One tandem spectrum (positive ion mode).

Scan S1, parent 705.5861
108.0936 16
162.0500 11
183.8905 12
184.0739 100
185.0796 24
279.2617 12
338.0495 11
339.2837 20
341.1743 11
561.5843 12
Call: [M+H]+ of SM 34:0;O2, C39H81N2O6P (rule-based lipid annotation). Observed at 7.8 min.

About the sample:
Acquired on: maXis
Method: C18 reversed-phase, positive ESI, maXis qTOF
Run type: blank
Dataset: Cross Sectional CF Sputum Samples
Repository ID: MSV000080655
